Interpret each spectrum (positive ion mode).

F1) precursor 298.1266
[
85.0286 29 C4H5O2+
88.0758 24 C4H10NO+
101.0598 27 C5H9O2+
120.0809 43 C8H10N+
121.0649 25 C8H9O+
131.0594 16
132.0809 20 C9H10N+
132.1020 18 C6H14NO2+
198.0917 15 C13H12NO+
216.1023 16 C13H14NO2+
234.1126 99 C13H16NO3+
235.1160 18
262.1074 92 C14H16NO4+
263.1107 20
276.0754 20
280.1178 100 C14H18NO5+
281.1209 25
282.1331 16
]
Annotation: C14H20NO6+; most likely C14H19NO6 as [M+H]+. No structure assigned. Class: Carboxylic acids and derivatives. RT = 35 s.
Chance of each structure for C14H19NO6 [M+H]+: O=C(O)C(Cc1ccccc1)NCC1(O)OCC(O)C1O (0.24); O=C(O)C(Cc1ccccc1)NCC(=O)C(O)C(O)CO (0.19); something else (0.57)

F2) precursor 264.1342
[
85.0287 13 C4H5O2+
97.0760 19 C5H9N2+
98.9764 8
99.0917 100 C5H11N2+
110.0614 10
125.0711 40 C6H9N2O+
134.0618 9
138.0567 9
140.0706 35 C7H10NO2+
158.9988 9
166.0500 94 C8H8NO3+
177.0549 38 C10H9O3+
178.0525 58
202.0890 9
230.0847 11
233.1683 12
247.1084 19 C13H15N2O3+
264.1342 28 precursor
]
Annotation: C13H18N3O3+; most likely C13H17N3O3 as [M+H]+. No structure assigned. RT = 59 s

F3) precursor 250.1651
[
88.0758 7
88.1122 3 C5H14N+
100.1121 3 C6H14N+
158.0813 3
176.0919 16 C7H14NO4+
207.0765 3
214.1439 13 C11H20NO3+
215.1477 2
232.1545 100 C11H22NO4+
233.1578 16
250.1649 14 precursor
]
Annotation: Level 3: related to *NC(C=O)C(O)C(O)C(O)CO with * = one 10:1 alkyl chain, with -C5H8 (-68.0626 Da). That gives C11H23NO5 ([M+H]+). Treat the relationship as a lead only. RT = 31 s

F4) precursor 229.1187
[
84.0446 65 C4H6NO+
84.9599 4
85.0476 3
86.0965 26 C5H12N+
116.0706 30 C5H10NO2+
117.0745 2
118.0863 57 C5H12NO2+
119.0901 3
138.0914 11 C8H12NO+
155.1179 8 C8H15N2O+
163.0386 3
183.1129 100 C9H15N2O2+
184.1166 12
211.1080 6 C10H15N2O3+
229.1195 11 precursor
]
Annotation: C10H16N2O4, [M+H]+: Pyroglutamylvaline or an isomer (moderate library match). CC(C)C(NC(=O)C1CCC(=O)N1)C(=O)O. Compound class: Carboxylic acids and derivatives. RT = 55 s

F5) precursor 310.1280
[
85.0286 31 C4H5O2+
97.0285 12 C5H5O2+
105.0184 10 C3H5O4+
109.0286 6 C6H5O2+
120.0809 9 C8H10N+
122.0602 4
127.0391 16 C6H7O3+
132.0809 6 C9H10N+
136.0758 4
145.0497 5 C6H9O4+
148.0394 13 C8H6NO2+
150.0552 100 C8H8NO2+
165.0549 5 C9H9O3+
166.0865 5 C9H12NO2+
182.0814 4 C9H12NO3+
264.1230 9 C14H18NO4+
292.1177 12 C15H18NO5+
310.1280 8 precursor
]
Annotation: Best ion formula, uncertain: C15H20NO6+. RT = 32 s

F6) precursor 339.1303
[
81.0337 28 C5H5O+
85.0285 97 C4H5O2+
87.0078 48 C3H3O3+
97.0285 30 C5H5O2+
99.0441 14 C5H7O2+
101.0597 16 C5H9O2+
105.0183 82 C3H5O4+
107.0713 6 C4H11O3+
109.0285 31 C6H5O2+
127.0390 100 C6H7O3+
128.0437 7
145.0496 17 C6H9O4+
159.0309 8
181.0878 5
213.0421 5
231.0498 20
285.1006 6
303.1109 5
]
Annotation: C13H23O10+; most likely C13H22O10 as [M+H]+. No structure assigned. RT = 42 s

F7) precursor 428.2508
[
86.0964 9 C5H12N+
130.0501 8 C5H8NO3+
147.0765 39 C5H11N2O3+
157.1338 9 C8H17N2O+
163.0409 4
227.1034 7 C10H15N2O4+
244.1057 5
244.1291 100 C10H18N3O4+
245.1326 12
346.0442 5
]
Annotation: C19H34N5O6+; most likely C19H33N5O6 as [M+H]+. No structure assigned. Class: Polypeptides. RT = 59 s.
Chance of each structure for C19H33N5O6 [M+H]+: CCC(C)C(NC(=O)C(C)N)C(=O)N1CCCC1C(=O)NC(CCC(N)=O)C(=O)O (in silico) (0.14); CC(C)CC(NC(=O)C(C)N)C(=O)N1CCCC1C(=O)NC(CCC(N)=O)C(=O)O (in silico) (0.09); something else (0.77)

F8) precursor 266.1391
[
84.9603 3
105.0699 71 C8H9+
106.0735 8
120.0821 4
121.0664 8
122.0977 4
134.0965 25 C9H12N+
136.0621 14
147.0441 27 C9H7O2+
152.0587 5
179.0843 4
204.1021 39 C12H14NO2+
205.1057 7
206.1180 8 C12H16NO2+
235.1442 7
248.1287 30 C14H18NO3+
249.1342 4
266.1386 100 precursor
]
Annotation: Composition C14H20NO4+; not identified further. RT = 48 s

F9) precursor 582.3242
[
84.0445 4
84.0809 28 C5H10N+
129.0666 4 C5H9N2O2+
129.1022 100 C6H13N2O+
130.1061 9
163.0402 2
215.1390 23 C10H19N2O3+
240.1381 6 C16H18NO+
303.1341 3
343.2390 2
386.1105 2
465.2512 2
582.3245 33 precursor
]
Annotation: Composition C26H44N7O8+; not identified further. RT = 39 s

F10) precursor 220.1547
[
88.1122 2
90.0551 21 C3H8NO2+
116.0343 4
124.0758 3
142.1228 3
146.0813 38 C6H12NO3+
147.0849 3
175.0868 3
184.0971 6
184.1332 3
202.1085 8
202.1439 100 C10H20NO3+
203.1474 15
220.1543 13 precursor
]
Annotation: C10H22NO4+; most likely C10H21NO4 as [M+H]+. No structure assigned. RT = 33 s

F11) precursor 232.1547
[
81.0337 2 C5H5O+
85.0286 3 C4H5O2+
86.0965 2 C5H12N+
88.0757 3 C4H10NO+
88.1122 3 C5H14N+
97.0286 4 C5H5O2+
100.1121 4 C6H14N+
127.0393 2 C6H7O3+
136.1122 2 C9H14N+
143.0583 2
158.0815 5 C7H12NO3+
166.1228 2 C10H16NO+
170.1178 2 C9H16NO2+
176.0919 24 C7H14NO4+
177.0956 3
214.1440 23 C11H20NO3+
215.1481 3
232.1545 100 precursor
]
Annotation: Composition C11H22NO4+; not identified further. RT = 32 s

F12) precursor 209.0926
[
93.0699 4 C7H9+
94.0653 13 C6H8N+
120.0446 4
121.0286 8 C7H5O2+
121.0649 100 C8H9O+
122.0682 5
136.0758 6 C8H10NO+
146.0602 11 C9H8NO+
149.0600 4
150.0547 5 C8H8NO2+
164.0708 6 C9H10NO2+
164.1074 3
165.0909 11
174.0550 5 C10H8NO2+
181.0986 4
192.0659 9 C10H10NO3+
192.1019 8
209.0933 7 precursor
]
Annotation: Composition C10H13N2O3+; not identified further. RT = 31 s

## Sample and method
Sample origin: Zea mays
Acquired on: Q-Exactive
Preparation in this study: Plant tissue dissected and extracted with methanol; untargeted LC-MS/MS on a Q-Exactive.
Extract: methanol
Material: corn plant tissue
Treatment: untreated control
Title: Corn-Bacillus Interaction V
MassIVE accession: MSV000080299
